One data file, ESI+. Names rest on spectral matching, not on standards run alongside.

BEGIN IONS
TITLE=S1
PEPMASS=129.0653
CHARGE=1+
83.060 100 C4H7N2+ (loss of CH2O2)
56.049 13 C3H6N+ (loss of C2H3NO2)
129.065 13 C5H9N2O2+ (precursor)
84.044 4 C4H6NO+ (loss of CH3NO)
56.051 3
END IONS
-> Composition C5H9N2O2+; not identified further. Likely class: Carboxylic acids and derivatives. (p = 1.00). It comes off at 10.0 min. Energy setting: 35.

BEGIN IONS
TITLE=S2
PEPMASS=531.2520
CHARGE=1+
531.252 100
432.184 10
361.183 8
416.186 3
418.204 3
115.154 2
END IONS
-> Not annotated. It comes off at 10.0 min. Energy setting: 35.

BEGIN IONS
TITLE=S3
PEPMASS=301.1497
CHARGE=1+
70.065 100 C4H8N+
127.086 75 C6H11N2O+
155.081 42 C7H11N2O2+
226.118 20 C10H16N3O3+ (loss of C2H5NO2)
164.920 17
244.128 16 C10H18N3O4+ (loss of C2H3NO)
86.096 10 C5H12N+
253.165 9
263.937 8
217.998 8
266.953 7
END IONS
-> Likely formula C12H20N4O5 ([M+H]+, ion C12H21N4O5+). Likely class: Polypeptides. (p = 0.96). It comes off at 10.1 min. Energy setting: 35.
Ranked candidates for C12H20N4O5 [M+H]+: CC(NC(=O)C1CCCN1C(=O)CN)C(=O)NCC(=O)O (in silico): 0.14 | other: 0.86

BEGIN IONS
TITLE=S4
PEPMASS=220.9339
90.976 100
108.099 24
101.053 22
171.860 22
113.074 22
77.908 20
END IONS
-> No annotation. It comes off at 10.1 min. Energy setting: 35.

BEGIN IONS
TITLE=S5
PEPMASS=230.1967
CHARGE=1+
72.080 100 C4H10N+
230.197 93 C10H24N5O+ (precursor)
114.102 36 C5H12N3+
142.097 26 C6H12N3O+ (loss of C4H12N2)
65.008 10
116.083 9
65.887 9
END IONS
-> Likely formula C10H23N5O ([M+H]+, ion C10H24N5O+). Likely class: Carboxylic acids and derivatives. (p = 0.98). It comes off at 10.2 min. Energy setting: 35.
Ranked candidates for C10H23N5O [M+H]+: CC(C)C(N)C(=O)NCCCCNC(=N)N (in silico): 0.15 | CC(C)C(NC(=O)C(N)CCCN)C(=N)N: 0.04 | N=C(NCCCCN)NCCCCNC=O (in silico): 0.03 | other: 0.78

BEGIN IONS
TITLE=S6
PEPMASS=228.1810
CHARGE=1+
70.065 100 C4H8N+
228.181 92 C10H22N5O+ (precursor)
211.154 24 C10H19N4O+ (loss of NH3)
114.102 20 C5H12N3+
140.081 19 C6H10N3O+ (loss of C4H12N2)
72.080 13 C4H10N+
164.160 5
55.054 4 C4H7+
177.052 4
94.015 4
165.066 4
END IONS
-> Likely formula C10H21N5O ([M+H]+, ion C10H22N5O+). Likely class: Carboxylic acids and derivatives. (p = 0.98). It comes off at 10.3 min. Energy setting: 35.
Ranked candidates for C10H21N5O [M+H]+: N=C(N)NCCCCNC(=O)C1CCCN1 (in silico): 0.16 | other: 0.84

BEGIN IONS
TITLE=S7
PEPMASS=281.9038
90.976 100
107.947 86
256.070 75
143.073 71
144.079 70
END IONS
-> Unassigned. It comes off at 10.3 min. Energy setting: 35.

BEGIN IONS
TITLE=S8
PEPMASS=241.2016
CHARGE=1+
241.201 100 C12H25N4O+ (precursor)
86.060 62 C4H8NO+
157.133 42 C8H17N2O+ (loss of C4H8N2)
85.076 42 C4H9N2+
112.111 23 C7H14N+
91.034 11
129.138 9 C7H17N2+
84.080 9 C5H10N+
118.905 8
220.799 8
END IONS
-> Likely formula C12H24N4O ([M+H]+, ion C12H25N4O+). Likely class: Carboxylic acids and derivatives. (p = 0.93). It comes off at 10.4 min. Energy setting: 35.

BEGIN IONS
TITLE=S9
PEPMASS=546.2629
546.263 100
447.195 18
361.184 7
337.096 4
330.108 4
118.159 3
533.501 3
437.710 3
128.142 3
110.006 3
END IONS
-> Unknown. It comes off at 10.4 min. Energy setting: 35.

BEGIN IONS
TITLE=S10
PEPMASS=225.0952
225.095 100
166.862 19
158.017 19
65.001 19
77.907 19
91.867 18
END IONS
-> Not annotated. It comes off at 10.5 min. Energy setting: 35.

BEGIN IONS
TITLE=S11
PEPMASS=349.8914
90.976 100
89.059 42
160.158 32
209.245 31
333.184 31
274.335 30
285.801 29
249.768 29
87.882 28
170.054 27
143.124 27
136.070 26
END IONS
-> Unknown. It comes off at 10.5 min. Energy setting: 35.

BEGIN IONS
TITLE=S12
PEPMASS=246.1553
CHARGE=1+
70.065 100 C4H8N+
246.155 35 C9H20N5O3+ (precursor)
229.129 18 C9H17N4O3+ (loss of NH3)
60.055 16
112.086 9 C5H10N3+
186.123 9 C8H16N3O2+ (loss of CH4N2O)
187.106 9 C8H15N2O3+ (loss of CH5N3)
143.153 7 C8H19N2+
84.088 6
120.008 5
END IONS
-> Likely formula C9H19N5O3 ([M+H]+, ion C9H20N5O3+). Likely class: Carboxylic acids and derivatives. (p = 0.99). It comes off at 10.5 min. Energy setting: 35.
Ranked candidates for C9H19N5O3 [M+H]+: Arginylalanine, CC(NC(=O)C(N)CCCNC(=N)N)C(=O)O: 0.10 | other: 0.90

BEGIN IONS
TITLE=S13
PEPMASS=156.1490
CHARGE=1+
72.080 100 C4H10N+ (loss of C4H8N2)
85.076 87 C4H9N2+ (loss of C4H9N)
156.149 12 C8H18N3+ (precursor)
58.065 5 C3H8N+ (loss of C5H10N2)
124.944 4
76.099 4
137.136 3
END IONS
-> Likely formula C8H17N3 ([M+H]+, ion C8H18N3+). (p = 0.92). It comes off at 10.5 min. Energy setting: 35.

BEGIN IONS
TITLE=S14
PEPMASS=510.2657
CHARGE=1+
510.266 100 C28H34F2N5O2+ (precursor)
127.086 93 C6H11N2O+
70.065 48 C4H8N+
128.924 22
289.891 21
242.046 21
202.135 21 C9H17FN3O+
72.000 20
72.968 19
END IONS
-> C28H34F2N5O2+ fits the precursor and fragments; [M+H]+ of C28H33F2N5O2. Structure not assigned. It comes off at 10.7 min. Energy setting: 35.

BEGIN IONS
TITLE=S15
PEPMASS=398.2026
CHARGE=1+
228.133 100 C10H18N3O3+
70.065 70 C4H8N+
398.203 66 C17H28N5O6+ (precursor)
171.076 63 C7H11N2O3+
131.081 54 C5H11N2O2+
86.060 53 C4H8NO+
340.694 48
246.128 43
90.903 38
236.142 37
90.907 36
END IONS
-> Likely formula C17H27N5O6 ([M+H]+, ion C17H28N5O6+). Likely class: Carboxylic acids and derivatives. (p = 0.92). It comes off at 10.7 min. Energy setting: 35.

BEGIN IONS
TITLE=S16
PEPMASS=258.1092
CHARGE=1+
104.106 100 C5H14NO+
124.999 27 C2H6O4P+
86.096 17 C5H12N+
184.072 15 C5H15NO4P+ (loss of C3H6O2)
258.109 11 C8H21NO6P+ (precursor)
60.080 9 C3H10N+
57.906 3
98.983 3 H4O4P+
199.027 3
END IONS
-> C8H20NO6P, seen as [M+H]+. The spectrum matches Glycero-3-phosphocholine, C[N+](C)(C)CCOP(=O)([O-])OCC(O)CO (MSI level 2). No standard was run, so an isomer is possible. Belongs to Glycerophospholipids. It comes off at 10.7 min. Energy setting: 35.

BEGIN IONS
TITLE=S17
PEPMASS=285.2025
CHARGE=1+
285.203 100 C12H25N6O2+ (precursor)
70.065 74 C4H8N+
129.102 54 C6H13N2O+
112.087 18 C5H10N3+
197.103 15 C8H13N4O2+ (loss of C4H12N2)
169.108 15 C7H13N4O+
72.081 15 C4H10N+
157.108 12 C6H13N4O+
268.176 11
154.097 9 C7H12N3O+
140.082 7 C6H10N3O+
226.154 6 C11H20N3O2+ (loss of CH5N3)
60.055 6
127.086 5 C6H11N2O+
END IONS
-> Likely formula C12H24N6O2 ([M+H]+, ion C12H25N6O2+). Likely class: Carboxylic acids and derivatives. (p = 0.99). It comes off at 10.7 min. Energy setting: 35.
Ranked candidates for C12H24N6O2 [M+H]+: NC(N)=NCCCC(N)C(=O)NCC(=O)N1CCCC1 (in silico): 0.22 | other: 0.78

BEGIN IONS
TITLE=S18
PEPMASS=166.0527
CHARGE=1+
74.023 100 C2H4NO2+ (loss of C3H8OS)
56.049 67 C3H6N+
120.080 23
149.026 15 C5H9O3S+ (loss of NH3)
102.054 14 C4H8NO2+ (*CCC(N)C(=O)O)
75.026 11
124.086 10
63.942 9
68.940 9
END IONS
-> [M+H]+ of Methionine sulfoxide (C5H11NO3S); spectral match. CS(=O)CCC(N)C(=O)O. Class: Organic acids and derivatives > Carboxylic acids and derivatives. It comes off at 10.7 min. Energy setting: 35.

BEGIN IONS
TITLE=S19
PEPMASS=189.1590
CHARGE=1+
86.096 100 C5H12N+
144.101 41 C7H14NO2+ (loss of C2H7N)
58.065 34 C3H8N+
135.941 23
143.897 22
116.070 20 C5H10NO2+ (loss of C4H11N)
53.957 16
END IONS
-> Composition C9H21N2O2+; not identified further. (p = 1.00). It comes off at 10.8 min. Energy setting: 35.

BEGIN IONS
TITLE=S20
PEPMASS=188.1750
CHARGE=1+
72.080 100 C4H10N+
100.075 76 C5H10NO+ (loss of C4H12N2)
171.148 17 C9H19N2O+ (loss of NH3)
188.174 6 C9H22N3O+ (precursor)
117.102 5 C5H13N2O+ (loss of C4H9N)
94.915 5
129.165 5
58.065 5 C3H8N+
109.000 4
90.973 4
END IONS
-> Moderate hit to N1-Acetylspermidine, CC(=O)NCCCNCCCCN; C9H21N3O as [M+H]+. The formula is firmer than the structure. (Carboximidic acids and derivatives). It comes off at 10.8 min. Energy setting: 35.

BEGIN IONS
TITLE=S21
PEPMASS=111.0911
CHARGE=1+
95.060 100 C5H7N2+ (loss of CH4)
68.049 15 C4H6N+ (loss of C2H5N)
83.060 12 C4H7N2+ (loss of C2H4)
83.095 4
71.890 4
END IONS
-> Composition C6H11N2+; not identified further. (p = 1.00). It comes off at 10.8 min. Energy setting: 35.

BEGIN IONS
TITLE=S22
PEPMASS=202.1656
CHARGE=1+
202.165 100 C8H20N5O+ (precursor)
72.080 100 C4H10N+
114.102 58 C5H12N3+ (loss of C3H8N2O)
185.139 24 C8H17N4O+ (loss of NH3)
114.066 22 C4H8N3O+ (loss of C4H12N2)
143.117 20 C7H15N2O+ (loss of CH5N3)
72.083 13
97.075 12 C5H9N2+
168.112 10
142.133 7 C7H16N3+ (loss of CH4N2O)
END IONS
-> Likely formula C8H19N5O ([M+H]+, ion C8H20N5O+). Likely class: Carboxylic acids and derivatives. (p = 0.96). It comes off at 10.9 min. Energy setting: 35.
Ranked candidates for C8H19N5O [M+H]+: N=C(N)NCCCCNC(=O)CCN (in silico): 0.06 | 2-amino-N-[4-(diaminomethylideneamino)butyl]propanamide, CC(N)C(=O)NCCCCN=C(N)N (in silico): 0.04 | CNCC(=O)NCCCCNC(=N)N (in silico): 0.04 | other: 0.86

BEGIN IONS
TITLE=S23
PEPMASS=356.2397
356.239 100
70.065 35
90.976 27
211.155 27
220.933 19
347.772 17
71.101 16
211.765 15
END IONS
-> Unknown. It comes off at 11.0 min. Energy setting: 35.

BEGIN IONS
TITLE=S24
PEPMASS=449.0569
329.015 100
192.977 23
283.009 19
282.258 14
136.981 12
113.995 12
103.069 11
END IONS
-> No annotation. It comes off at 11.2 min. Energy setting: 35.

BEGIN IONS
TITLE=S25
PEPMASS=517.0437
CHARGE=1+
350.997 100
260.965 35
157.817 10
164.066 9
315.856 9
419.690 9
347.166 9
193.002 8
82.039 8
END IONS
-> Unknown. It comes off at 11.2 min. Energy setting: 35.

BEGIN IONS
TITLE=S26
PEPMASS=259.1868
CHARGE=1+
259.187 100 C10H23N6O2+ (precursor)
114.102 60 C5H12N3+
72.080 47 C4H10N+
171.123 28 C7H15N4O+ (loss of C3H8N2O)
154.097 18 C7H12N3O+
242.161 15 C10H20N5O2+ (loss of NH3)
129.102 15 C6H13N2O+
101.070 14 C4H9N2O+
200.139 10 C9H18N3O2+ (loss of CH5N3)
146.128 7 C6H16N3O+
224.150 7 C10H18N5O+ (loss of H2O + NH3)
128.118 6 C6H14N3+
185.139 6 C8H17N4O+ (loss of C2H6N2O)
243.107 5
END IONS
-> Likely formula C10H22N6O2 ([M+H]+, ion C10H23N6O2+). Likely class: Carboxylic acids and derivatives. (p = 0.99). It comes off at 11.2 min. Energy setting: 35.
Ranked candidates for C10H22N6O2 [M+H]+: CC(N)C(=O)NCC(=O)NCCCCN=C(N)N (in silico): 0.19 | other: 0.81

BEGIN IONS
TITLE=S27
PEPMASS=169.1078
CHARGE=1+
95.060 100 C5H7N2+ (loss of C2H6N2O)
112.086 71 C5H10N3+ (loss of C2H3NO)
169.107 52 C7H13N4O+ (precursor)
122.071 43 C6H8N3+ (loss of CH5NO)
86.955 30
END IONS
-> Likely formula C7H12N4O ([M+H]+, ion C7H13N4O+). Likely class: Carboxylic acids and derivatives. (p = 0.99). It comes off at 11.4 min. Energy setting: 35.
Ranked candidates for C7H12N4O [M+H]+: 2-amino-N-[2-(1H-imidazol-5-yl)ethyl]acetamide, NCC(=O)NCCc1cnc[nH]1: 0.46 | other: 0.54

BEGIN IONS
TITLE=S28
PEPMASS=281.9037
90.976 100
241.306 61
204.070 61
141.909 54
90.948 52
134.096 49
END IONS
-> No annotation. It comes off at 11.5 min. Energy setting: 35.

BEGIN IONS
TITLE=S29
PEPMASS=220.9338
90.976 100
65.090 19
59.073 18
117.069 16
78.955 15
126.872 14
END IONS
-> Unassigned. It comes off at 11.5 min. Energy setting: 35.

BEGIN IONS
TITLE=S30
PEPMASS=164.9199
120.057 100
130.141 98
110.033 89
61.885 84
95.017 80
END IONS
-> No annotation. It comes off at 11.7 min. Energy setting: 35.

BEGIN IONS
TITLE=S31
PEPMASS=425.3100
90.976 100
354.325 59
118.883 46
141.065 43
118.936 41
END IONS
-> Unknown. It comes off at 11.7 min. Energy setting: 35.

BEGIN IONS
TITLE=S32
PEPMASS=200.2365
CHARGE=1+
86.096 100 C5H12N+
58.065 54 C3H8N+
195.022 29
194.126 27
146.073 26
132.979 23
85.933 23
END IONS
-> Composition C13H30N+; not identified further. Likely class: Organonitrogen compounds. (p = 0.97). It comes off at 11.9 min. Energy setting: 35.

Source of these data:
Species: Homo sapiens
Mass spectrometer: Obitrap ID-X Tribrid
Time: 2-10 days (fresh, pre-placement)
Method: HILIC, positive ESI, metabolomics
Clinical group: deceased body donor
Decomposition stage: Fresh
Material: tibial bone
Project: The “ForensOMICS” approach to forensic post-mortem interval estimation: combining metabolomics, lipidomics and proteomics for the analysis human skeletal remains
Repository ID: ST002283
